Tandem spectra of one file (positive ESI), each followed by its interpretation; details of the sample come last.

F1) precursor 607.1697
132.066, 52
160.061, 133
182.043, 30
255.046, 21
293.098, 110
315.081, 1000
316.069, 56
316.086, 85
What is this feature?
Ion formula C20H32N4NaO16+; adduct and structure open. This ion alone may not settle the call. Elutes at 0.8 min.
Peak assignments: 315.081 C10H16N2NaO8+; 293.098 C10H17N2O8+; 160.061 C6H10NO4+; 132.066 C5H10NO3+

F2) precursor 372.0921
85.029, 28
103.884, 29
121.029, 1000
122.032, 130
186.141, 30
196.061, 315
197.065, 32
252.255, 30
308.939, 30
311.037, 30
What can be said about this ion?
Ion C15H18NO10+, likely [M+H]+ of C15H17NO10; structure open. Elutes at 1.9 min.
Peak assignments: 196.061 C9H10NO4+; 121.029 C7H5O2+
Structure candidates for C15H17NO10 [M+H]+, most likely first: O=C(O)CNC(=O)c1ccccc1OC1OC(C(=O)O)C(O)C(O)C1O 18%; O=C(O)CNC(=O)c1ccc(OC2OC(C(=O)O)C(O)C(O)C2O)cc1 (in silico) 14%; salicyluric beta-glucuronide, O=C(CNC(=O)c1ccccc1O)OC1OC(C(=O)O)C(O)C(O)C1O 11%; O=C(O)CNC(=O)c1cccc(OC2OC(C(=O)O)C(O)C(O)C2O)c1 3%; other 54%

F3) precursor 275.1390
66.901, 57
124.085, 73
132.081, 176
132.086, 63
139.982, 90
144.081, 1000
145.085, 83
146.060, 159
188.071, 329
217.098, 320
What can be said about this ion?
Ion C15H19N2O3+, likely [M+H]+ of C15H18N2O3; structure open. Class: Carboxylic acids and derivatives. Elutes at 2.0 min.
Peak assignments: 217.098 C12H13N2O2+ (loss of C3H6O); 188.071 C11H10NO2+ (loss of C4H9NO); 146.060 C9H8NO+; 144.081 C10H10N+; 132.081 C9H10N+
Structure candidates for C15H18N2O3 [M+H]+, most likely first: CC(=O)CCNC(Cc1c[nH]c2ccccc12)C(=O)O (in silico) 21%; other 79%

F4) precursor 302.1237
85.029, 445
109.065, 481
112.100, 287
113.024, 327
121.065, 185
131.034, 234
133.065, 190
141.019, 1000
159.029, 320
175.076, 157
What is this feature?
Ion formula C13H20NO7+; adduct and structure open. Class: Organooxygen compounds. Elutes at 2.5 min.
Peak assignments: 175.076 C11H11O2+; 159.029 C6H7O5+; 141.019 C6H5O4+; 133.065 C9H9O+; 131.034 C5H7O4+; 121.065 C8H9O+; 113.024 C5H5O3+; 109.065 C7H9O+; 85.029 C4H5O2+

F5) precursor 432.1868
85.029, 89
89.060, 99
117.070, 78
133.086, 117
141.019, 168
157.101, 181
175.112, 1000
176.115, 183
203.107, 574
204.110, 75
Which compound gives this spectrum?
Ion C19H30NO10+, likely [M+NH4]+ of C19H26O10; structure open. Elutes at 2.5 min.
Peak assignments: 203.107 C13H15O2+; 175.112 C12H15O+; 157.101 C12H13+; 141.019 C6H5O4+; 133.086 C6H13O3+; 117.070 C9H9+; 89.060 C4H9O2+; 85.029 C4H5O2+

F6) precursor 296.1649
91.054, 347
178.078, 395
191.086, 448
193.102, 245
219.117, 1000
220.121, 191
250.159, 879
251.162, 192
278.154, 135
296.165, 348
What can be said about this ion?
Ion C19H22NO2+, likely [M+H]+ of C19H21NO2; structure open. Elutes at 2.6 min.
Peak assignments: 296.165 C19H22NO2+ (precursor); 278.154 C19H20NO+ (loss of H2O); 250.159 C18H20N+ (loss of CH2O2); 219.117 C17H15+ (loss of C2H7NO2); 193.102 C15H13+; 191.086 C15H11+; 178.078 C14H10+•; 91.054 C7H7+
Structure candidates for C19H21NO2 [M+H]+, most likely first: CNCCCC1(C(=O)O)c2ccccc2Cc2ccccc21 (in silico) 8%; CNCCCC12OC(c3ccccc31)C(O)c1ccccc12 6%; other 86%

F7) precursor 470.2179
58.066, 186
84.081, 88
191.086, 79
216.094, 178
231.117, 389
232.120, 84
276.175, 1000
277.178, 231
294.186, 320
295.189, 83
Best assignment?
Ion C26H32NO7+, likely [M+H]+ of C26H31NO7; structure open. Class: Organooxygen compounds. Elutes at 2.8 min.
Peak assignments: 294.186 C20H24NO+; 276.175 C20H22N+; 231.117 C18H15+; 216.094 C17H12+•; 191.086 C15H11+; 84.081 C5H10N+; 58.066 C3H8N+
Structure candidates for C26H31NO7 [M+H]+, most likely first: CN(C)CCC=C1c2ccccc2CC(OC2OC(C(=O)O)C(O)C(O)C2O)c2ccccc21 (in silico) 18%; C[N+](C)(CCC=C1c2ccccc2CC(O)c2ccccc21)C1OC(C(=O)[O-])C(O)C(O)C1O 9%; other 73%

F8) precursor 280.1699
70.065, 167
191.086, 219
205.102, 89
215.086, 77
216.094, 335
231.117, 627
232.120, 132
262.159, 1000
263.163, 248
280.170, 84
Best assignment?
Ion formula C19H22NO+; adduct and structure open. Class: Dibenzocycloheptenes. Elutes at 3.0 min.
Peak assignments: 280.170 C19H22NO+ (precursor); 262.159 C19H20N+ (loss of H2O); 231.117 C18H15+ (loss of CH7NO); 216.094 C17H12+•; 205.102 C16H13+ (loss of C3H9NO); 191.086 C15H11+ (loss of C4H11NO); 70.065 C4H8N+

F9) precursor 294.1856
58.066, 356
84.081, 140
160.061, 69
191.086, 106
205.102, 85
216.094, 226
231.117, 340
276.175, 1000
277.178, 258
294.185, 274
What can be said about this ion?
Ion C20H24NO+, likely [M+H]+ of C20H23NO; structure open. Class: Dibenzocycloheptenes. Elutes at 3.0 min.
Peak assignments: 294.185 C20H24NO+ (precursor); 276.175 C20H22N+ (loss of H2O); 231.117 C18H15+ (loss of C2H9NO); 216.094 C17H12+•; 205.102 C16H13+ (loss of C4H11NO); 191.086 C15H11+; 84.081 C5H10N+; 58.066 C3H8N+
Structure candidates for C20H23NO [M+H]+, most likely first: E-10-Hydroxyamitriptyline, CN(C)CCC=C1c2ccccc2CC(O)c2ccccc21 62%; CN(C)CCCC1(O)c2ccccc2C=Cc2ccccc21 5%; other 33%

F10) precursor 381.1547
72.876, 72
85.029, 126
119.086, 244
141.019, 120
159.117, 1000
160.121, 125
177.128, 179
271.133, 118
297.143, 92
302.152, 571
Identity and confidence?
Ion formula C19H25O8+; adduct and structure open. Elutes at 3.0 min.
Peak assignments: 302.152 C18H22O4+•; 271.133 C17H19O3+; 177.128 C12H17O+; 159.117 C12H15+; 141.019 C6H5O4+; 119.086 C9H11+; 85.029 C4H5O2+

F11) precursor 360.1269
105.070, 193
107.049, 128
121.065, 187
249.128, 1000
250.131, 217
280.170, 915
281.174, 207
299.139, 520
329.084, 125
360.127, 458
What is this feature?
Ion C19H22NO4S+, likely [M+H]+ of C19H21NO4S; structure open. Class: Dibenzocycloheptenes. Elutes at 3.0 min.
Peak assignments: 360.127 C19H22NO4S+ (precursor); 329.084 C18H17O4S+ (loss of CH5N); 280.170 C19H22NO+ (loss of SO3); 249.128 C18H17O+; 121.065 C8H9O+; 107.049 C7H7O+; 105.070 C8H9+
Structure candidates for C19H21NO4S [M+H]+, most likely first: CNCCC=C1c2ccccc2CCc2ccc(OS(=O)(=O)O)cc21 (in silico) 13%; CNCCC=C1c2ccccc2CCc2cc(OS(=O)(=O)O)ccc21 (in silico) 7%; other 80%

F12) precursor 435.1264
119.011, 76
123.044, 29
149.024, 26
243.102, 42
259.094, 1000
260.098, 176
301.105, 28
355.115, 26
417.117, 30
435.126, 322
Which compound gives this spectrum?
Ion C19H24NaO10+, likely [M+Na]+ of C19H24O10; structure open. Class: Organooxygen compounds. Elutes at 3.1 min.
Peak assignments: 435.126 C19H24NaO10+ (precursor); 259.094 C13H16NaO4+; 243.102 C15H15O3+; 119.011 C5H4NaO2+

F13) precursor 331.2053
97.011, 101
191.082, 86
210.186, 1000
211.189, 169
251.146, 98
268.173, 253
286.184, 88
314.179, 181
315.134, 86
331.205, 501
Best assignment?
Ion formula C16H31N2O3S+; adduct and structure open. Class: Carboxylic acids and derivatives. Elutes at 3.3 min.
Peak assignments: 331.205 C16H31N2O3S+ (precursor); 314.179 C16H28NO3S+ (loss of NH3); 286.184 C15H28NO2S+ (loss of CH3NO); 268.173 C15H26NOS+ (loss of CH5NO2); 251.146 C15H23OS+ (loss of CH8N2O2); 210.186 C13H24NO+; 97.011 C5H5S+

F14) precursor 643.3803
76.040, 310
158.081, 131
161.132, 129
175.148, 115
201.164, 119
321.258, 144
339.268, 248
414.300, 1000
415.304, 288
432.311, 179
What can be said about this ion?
Ion C32H55N2O11+, likely [M+NH4]+ of C32H51NO11; structure open. Class: Steroids and steroid derivatives. Elutes at 3.7 min.
Peak assignments: 432.311 C26H42NO4+; 414.300 C26H40NO3+; 339.268 C24H35O+; 321.258 C24H33+; 201.164 C15H21+; 175.148 C13H19+; 161.132 C12H17+; 158.081 C7H12NO3+; 76.040 C2H6NO2+
Structure candidates for C32H51NO11 [M+NH4]+, most likely first: Glycochenodeoxycholic acid 3-glucuronide, CC(CCC(=O)NCC(=O)O)C1CCC2C3C(O)CC4CC(OC5OC(C(=O)O)C(O)C(O)C5O)CCC4(C)C3CCC12C 30%; other 70%

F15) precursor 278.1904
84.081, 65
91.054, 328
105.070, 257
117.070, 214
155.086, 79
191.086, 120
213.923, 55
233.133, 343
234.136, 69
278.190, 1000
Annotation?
Ion formula C20H24N+; adduct and structure open. Class: Dibenzocycloheptenes. Elutes at 3.8 min.
Peak assignments: 278.190 C20H24N+ (precursor); 233.133 C18H17+ (loss of C2H7N); 191.086 C15H11+ (loss of C5H13N); 155.086 C12H11+; 117.070 C9H9+; 105.070 C8H9+; 91.054 C7H7+; 84.081 C5H10N+

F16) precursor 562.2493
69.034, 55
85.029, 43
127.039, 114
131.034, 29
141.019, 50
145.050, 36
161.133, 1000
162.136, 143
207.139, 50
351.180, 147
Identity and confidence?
Ion C25H40NO13+, likely [M+NH4]+ of C25H36O13; structure open. Elutes at 3.9 min.
Peak assignments: 351.180 C19H27O6+; 207.139 C13H19O2+; 161.133 C12H17+; 141.019 C6H5O4+; 127.039 C6H7O3+; 85.029 C4H5O2+; 69.034 C4H5O+

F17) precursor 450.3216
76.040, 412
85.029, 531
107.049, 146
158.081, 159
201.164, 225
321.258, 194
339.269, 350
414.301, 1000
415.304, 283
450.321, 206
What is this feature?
acylcarnitine; CAR 19:4;O; C26H43NO5; [M+H]+. The places of the oxygens and of any double bond are not determined. Elutes at 4.4 min.
Peak assignments: 450.321 C26H44NO5+ (precursor); 414.301 C26H40NO3+ (loss of 2 H2O); 339.269 C24H35O+; 321.258 C24H33+; 201.164 C15H21+; 158.081 C7H12NO3+; 107.049 C7H7O+; 85.029 C4H5O2+; 76.040 C2H6NO2+

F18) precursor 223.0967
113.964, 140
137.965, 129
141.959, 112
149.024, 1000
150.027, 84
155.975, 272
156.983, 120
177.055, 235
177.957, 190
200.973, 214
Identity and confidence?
C12H14O4, seen as [M+H]+; assigned to Diethyl phthalate, CCOC(=O)c1ccccc1C(=O)OCC. Class: Benzene and substituted derivatives. Elutes at 4.4 min.
Peak assignments: 177.055 C10H9O3+ (loss of C2H6O); 149.024 C8H5O3+ (loss of C4H10O)
Structure candidates for C12H14O4 [M+H]+, most likely first: Diethyl phthalate, CCOC(=O)c1ccccc1C(=O)OCC 93%; other 7%

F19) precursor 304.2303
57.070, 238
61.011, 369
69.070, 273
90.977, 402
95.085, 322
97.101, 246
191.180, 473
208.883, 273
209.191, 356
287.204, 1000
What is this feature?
Ion formula C16H34NO2S+; adduct and structure open. Elutes at 4.6 min.
Peak assignments: 287.204 C16H31O2S+ (loss of NH3); 209.191 C14H25O+ (loss of C2H9NOS); 191.180 C14H23+; 97.101 C7H13+; 95.085 C7H11+; 69.070 C5H9+; 61.011 C2H5S+; 57.070 C4H9+

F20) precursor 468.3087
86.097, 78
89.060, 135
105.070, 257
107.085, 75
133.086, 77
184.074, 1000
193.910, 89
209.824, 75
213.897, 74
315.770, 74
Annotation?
Ion formula C22H47NO7P+; adduct and structure open. Class: Glycerophospholipids. Elutes at 4.7 min.
Peak assignments: 184.074 C5H15NO4P+; 133.086 C6H13O3+; 105.070 C8H9+; 89.060 C4H9O2+; 86.097 C5H12N+

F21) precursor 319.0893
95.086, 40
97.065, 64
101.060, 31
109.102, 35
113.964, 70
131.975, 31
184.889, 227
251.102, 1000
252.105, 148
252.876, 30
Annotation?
Unassigned. Elutes at 4.9 min.

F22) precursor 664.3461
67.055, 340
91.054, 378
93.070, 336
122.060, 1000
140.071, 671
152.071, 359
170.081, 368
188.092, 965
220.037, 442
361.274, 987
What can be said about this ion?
Ion C31H55NO12P+, likely [M+H]+ of C31H54NO12P; structure open. Elutes at 4.9 min.
Peak assignments: 361.274 C23H37O3+; 220.037 C7H11NO5P+; 188.092 C8H14NO4+; 170.081 C8H12NO3+; 152.071 C8H10NO2+; 140.071 C7H10NO2+; 122.060 C7H8NO+; 93.070 C7H9+; 91.054 C7H7+; 67.055 C5H7+
Structure candidates for C31H54NO12P [M+H]+, most likely first: CCCCCC=CCC=CCC=CCC=CCCCC(=O)OC(CO)COP(=O)(O)OCCNCC1(O)OCC(O)C(O)C1O (in silico) 14%; CCCCCC=CCC=CCC=CCC=CCCCC(=O)OCC(O)COP(=O)(O)OCCNCC1(O)OCC(O)C(O)C1O (in silico) 8%; other 78%

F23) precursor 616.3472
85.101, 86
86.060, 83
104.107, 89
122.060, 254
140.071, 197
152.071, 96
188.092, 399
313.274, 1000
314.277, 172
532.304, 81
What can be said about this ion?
Ion C27H55NO12P+, likely [M+H]+ of C27H54NO12P; structure open. Class: Glycerophospholipids. Elutes at 5.0 min.
Peak assignments: 532.304 C26H47NO8P+ (loss of CH8O4); 313.274 C19H37O3+; 188.092 C8H14NO4+; 152.071 C8H10NO2+; 140.071 C7H10NO2+; 122.060 C7H8NO+; 104.107 C5H14NO+; 86.060 C4H8NO+; 85.101 C6H13+
Structure candidates for C27H54NO12P [M+H]+, most likely first: CCCCCCCCCCCCCCCC(=O)OCC(O)COP(=O)(O)OCCNCC1(O)OCC(O)C(O)C1O 23%; CCCCCCCCCCCCCCCC(=O)OC(CO)COP(=O)(O)OCCNCC1(O)OCC(O)C(O)C1O 9%; other 68%

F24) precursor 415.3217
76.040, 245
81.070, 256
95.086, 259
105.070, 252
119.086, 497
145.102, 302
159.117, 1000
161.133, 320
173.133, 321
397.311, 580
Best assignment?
Ion formula C27H43O3+; adduct and structure open. Class: Steroids and steroid derivatives. Elutes at 5.1 min.
Peak assignments: 397.311 C27H41O2+ (loss of H2O); 173.133 C13H17+; 161.133 C12H17+; 159.117 C12H15+; 145.102 C11H13+; 119.086 C9H11+; 105.070 C8H9+; 95.086 C7H11+; 81.070 C6H9+
Structure candidates for C27H46O5 [M+H-2H2O]+, most likely first: trihydroxycholestanoic acid, CC(CCCC(C)C1CCC2C3C(O)CC4CC(O)CCC4(C)C3CC(O)C12C)C(=O)O 14%; other 86%

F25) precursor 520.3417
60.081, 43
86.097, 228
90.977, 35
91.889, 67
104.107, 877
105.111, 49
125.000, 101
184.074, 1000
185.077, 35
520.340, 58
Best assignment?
Ion formula C26H51NO7P+; adduct and structure open. Class: Glycerophospholipids. Elutes at 5.2 min.
Peak assignments: 520.340 C26H51NO7P+ (precursor); 184.074 C5H15NO4P+; 125.000 C2H6O4P+; 104.107 C5H14NO+; 86.097 C5H12N+; 60.081 C3H10N+

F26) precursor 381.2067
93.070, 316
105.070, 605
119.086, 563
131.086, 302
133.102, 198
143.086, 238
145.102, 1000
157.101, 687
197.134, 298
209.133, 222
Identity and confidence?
Tentative composition C24H29O4+. Elutes at 5.3 min.
Peak assignments: 209.133 C16H17+; 197.134 C15H17+; 157.101 C12H13+; 145.102 C11H13+; 143.086 C11H11+; 133.102 C10H13+; 131.086 C10H11+; 119.086 C9H11+; 105.070 C8H9+; 93.070 C7H9+

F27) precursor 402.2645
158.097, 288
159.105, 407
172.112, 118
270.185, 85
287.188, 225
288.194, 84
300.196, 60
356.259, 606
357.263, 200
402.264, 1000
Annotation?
Ion C24H36NO4+, likely [M+H]+ of C24H35NO4; structure open. Class: Carboxylic acids and derivatives. Elutes at 5.6 min.
Peak assignments: 402.264 C24H36NO4+ (precursor); 356.259 C23H34NO2+ (loss of CH2O2); 300.196 C19H26NO2+; 287.188 C18H25NO2+•; 270.185 C18H24NO+; 172.112 C12H14N+; 159.105 C11H13N+•; 158.097 C11H12N+

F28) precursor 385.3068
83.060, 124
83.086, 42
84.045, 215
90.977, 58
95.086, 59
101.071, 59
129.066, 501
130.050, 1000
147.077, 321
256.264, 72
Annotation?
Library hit: Gln-C16:0; C21H40N2O4; [M+H]+; CCCCCCCCCCCCCCCC(=O)NC(CCC(N)=O)C(=O)O. Branching and double-bond position are not determined by this spectrum. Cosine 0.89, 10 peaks. Elutes at 5.7 min.
Peak assignments: 256.264 C16H34NO+; 147.077 C5H11N2O3+; 130.050 C5H8NO3+; 129.066 C5H9N2O2+; 101.071 C4H9N2O+; 95.086 C7H11+; 84.045 C4H6NO+; 83.060 C4H7N2+

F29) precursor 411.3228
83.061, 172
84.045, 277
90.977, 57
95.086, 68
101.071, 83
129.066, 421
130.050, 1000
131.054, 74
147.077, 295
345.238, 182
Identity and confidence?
Ion C23H43N2O4+, likely [M+H]+ of C23H42N2O4; structure open. Class: Carboxylic acids and derivatives. Elutes at 5.8 min.
Peak assignments: 147.077 C5H11N2O3+; 130.050 C5H8NO3+; 129.066 C5H9N2O2+; 101.071 C4H9N2O+; 95.086 C7H11+; 84.045 C4H6NO+; 83.061 C4H7N2+

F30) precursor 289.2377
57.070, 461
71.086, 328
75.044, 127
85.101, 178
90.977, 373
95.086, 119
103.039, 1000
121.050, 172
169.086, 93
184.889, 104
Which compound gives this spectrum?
Ion C16H33O4+, likely [M+H]+ of C16H32O4; structure open. Elutes at 6.0 min.
Peak assignments: 121.050 C4H9O4+; 103.039 C4H7O3+; 95.086 C7H11+; 85.101 C6H13+; 75.044 C3H7O2+; 71.086 C5H11+; 57.070 C4H9+
Structure candidates for C16H32O4 [M+H]+, most likely first: dodecyl 2-(2-hydroxyethoxy)acetate, CCCCCCCCCCCCOC(=O)COCCO 12%; other 88%

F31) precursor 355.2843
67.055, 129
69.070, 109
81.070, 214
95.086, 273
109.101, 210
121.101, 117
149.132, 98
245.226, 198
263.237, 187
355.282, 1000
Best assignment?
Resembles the [M+H]+ spectrum of MG 18:3 (m/z 353.2686); the precursor differs by +H2. That gives C21H38O4 ([M+H]+). Treat the relationship as a lead only. Elutes at 6.2 min.
Peak assignments: 355.282 C21H39O4+ (precursor); 263.237 C18H31O+ (loss of C3H8O3); 245.226 C18H29+; 149.132 C11H17+; 121.101 C9H13+; 109.101 C8H13+; 95.086 C7H11+; 81.070 C6H9+; 69.070 C5H9+; 67.055 C5H7+

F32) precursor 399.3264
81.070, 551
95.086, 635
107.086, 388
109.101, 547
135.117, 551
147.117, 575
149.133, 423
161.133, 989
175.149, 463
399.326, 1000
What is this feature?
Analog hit: ChenoDeoxyCholic acid | CC(CCC(=O)O)C1CCC2C3C(O)CC4CC(O)CCC4(C)C3CCC12C | [M+H-2H2O]+ | delta +42.0470 | +C3H6. Ion formula C27H43O2+. Treat the relationship as a lead only. Elutes at 6.4 min.
Peak assignments: 399.326 C27H43O2+ (precursor); 175.149 C13H19+; 161.133 C12H17+; 149.133 C11H17+; 147.117 C11H15+; 135.117 C10H15+; 109.101 C8H13+; 107.086 C8H11+; 95.086 C7H11+; 81.070 C6H9+

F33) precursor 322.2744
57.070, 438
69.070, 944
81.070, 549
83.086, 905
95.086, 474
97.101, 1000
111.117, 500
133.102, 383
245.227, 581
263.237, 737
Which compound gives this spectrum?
Ion formula C20H36NO2+; adduct and structure open. Elutes at 6.6 min.
Peak assignments: 263.237 C18H31O+ (loss of C2H5NO); 245.227 C18H29+ (loss of C2H7NO2); 133.102 C10H13+; 111.117 C8H15+; 97.101 C7H13+; 95.086 C7H11+; 83.086 C6H11+; 81.070 C6H9+; 69.070 C5H9+; 57.070 C4H9+

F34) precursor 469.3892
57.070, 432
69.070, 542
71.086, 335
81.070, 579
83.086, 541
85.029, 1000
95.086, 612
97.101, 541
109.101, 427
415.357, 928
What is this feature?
Tentative composition C28H53O5+. This ion alone may not settle the call. Elutes at 6.9 min.
Peak assignments: 415.357 C28H47O2+ (loss of 3 H2O); 109.101 C8H13+; 97.101 C7H13+; 95.086 C7H11+; 85.029 C4H5O2+; 83.086 C6H11+; 81.070 C6H9+; 71.086 C5H11+; 69.070 C5H9+; 57.070 C4H9+

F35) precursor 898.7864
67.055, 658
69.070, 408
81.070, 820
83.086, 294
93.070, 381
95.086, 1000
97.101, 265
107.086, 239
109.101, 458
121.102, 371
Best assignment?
Ion C57H104NO6+, likely [M+NH4]+ of C57H100O6; structure open. Class: Glycerolipids. Elutes at 7.4 min.
Peak assignments: 121.102 C9H13+; 109.101 C8H13+; 107.086 C8H11+; 97.101 C7H13+; 95.086 C7H11+; 93.070 C7H9+; 83.086 C6H11+; 81.070 C6H9+; 69.070 C5H9+; 67.055 C5H7+

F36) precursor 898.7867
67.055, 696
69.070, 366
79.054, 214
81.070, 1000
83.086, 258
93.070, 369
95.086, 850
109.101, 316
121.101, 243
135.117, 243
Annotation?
Ion C57H104NO6+, likely [M+NH4]+ of C57H100O6; structure open. Class: Glycerolipids. Elutes at 8.1 min.
Peak assignments: 135.117 C10H15+; 121.101 C9H13+; 109.101 C8H13+; 95.086 C7H11+; 93.070 C7H9+; 83.086 C6H11+; 81.070 C6H9+; 79.054 C6H7+; 69.070 C5H9+; 67.055 C5H7+

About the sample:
Source: Homo sapiens
MS platform: Q Exactive
Study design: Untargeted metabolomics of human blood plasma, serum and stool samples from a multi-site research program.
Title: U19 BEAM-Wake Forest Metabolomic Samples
